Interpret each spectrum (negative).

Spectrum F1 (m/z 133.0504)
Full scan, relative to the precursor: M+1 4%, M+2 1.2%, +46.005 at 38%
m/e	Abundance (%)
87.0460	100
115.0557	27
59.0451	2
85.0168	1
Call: Composition C5H9O4-; not identified further. Observed at 9.7 min. Energy setting: 35.

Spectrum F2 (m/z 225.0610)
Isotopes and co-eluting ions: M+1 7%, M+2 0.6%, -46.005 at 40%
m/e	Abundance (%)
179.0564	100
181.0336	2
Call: Composition C7H13O8-; not identified further. Observed at 11.5 min. Energy setting: 35.

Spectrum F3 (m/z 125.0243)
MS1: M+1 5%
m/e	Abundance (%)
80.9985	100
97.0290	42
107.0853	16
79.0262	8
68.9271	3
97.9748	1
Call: Composition C6H5O3-; not identified further. Observed at 14.3 min. Energy setting: 35.
Ranked candidates for C6H6O3 [M-H]-: 45% 2,3-Dimethylmaleic anhydride, CC1=C(C)C(=O)OC1=O | 5% 4-methylcyclopentane-1,2,3-trione, CC1CC(=O)C(=O)C1=O | 50% something else

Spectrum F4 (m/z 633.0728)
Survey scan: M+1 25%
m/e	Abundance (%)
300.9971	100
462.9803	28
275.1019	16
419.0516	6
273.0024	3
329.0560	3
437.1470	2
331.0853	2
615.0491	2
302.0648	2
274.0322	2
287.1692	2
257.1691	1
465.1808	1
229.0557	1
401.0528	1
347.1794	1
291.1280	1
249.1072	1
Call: Corilagin, O=C(OC1OC2COC(=O)c3cc(O)c(O)c(O)c3-c3c(cc(O)c(O)c3O)C(=O)OC(C2O)C1O)c1cc(O)c(O)c(O)c1 or a close isomer (C27H22O18, [M-H]-). Class: Tannins. Observed at 18.7 min. Energy setting: 35.
Ranked candidates for C27H22O18 [M-H]-: 44% Corilagin, O=C(OC1OC2COC(=O)c3cc(O)c(O)c(O)c3-c3c(cc(O)c(O)c3O)C(=O)OC(C2O)C1O)c1cc(O)c(O)c(O)c1 | 10% Strictinin, O=C(OC1OC2COC(=O)c3cc(O)c(O)c(O)c3-c3c(cc(O)c(O)c3O)C(=O)OC2C(O)C1O)c1cc(O)c(O)c(O)c1 | 46% something else

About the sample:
Listed for the study as a whole: Jatropha curcas, blank sample
MS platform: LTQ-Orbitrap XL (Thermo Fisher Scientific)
Sample: isolate: KDRI2022_SE15_JC0001; tissue: fruit; dev stage: stage 1 (female flower-buds); organism: Jatropha curcas
Dataset: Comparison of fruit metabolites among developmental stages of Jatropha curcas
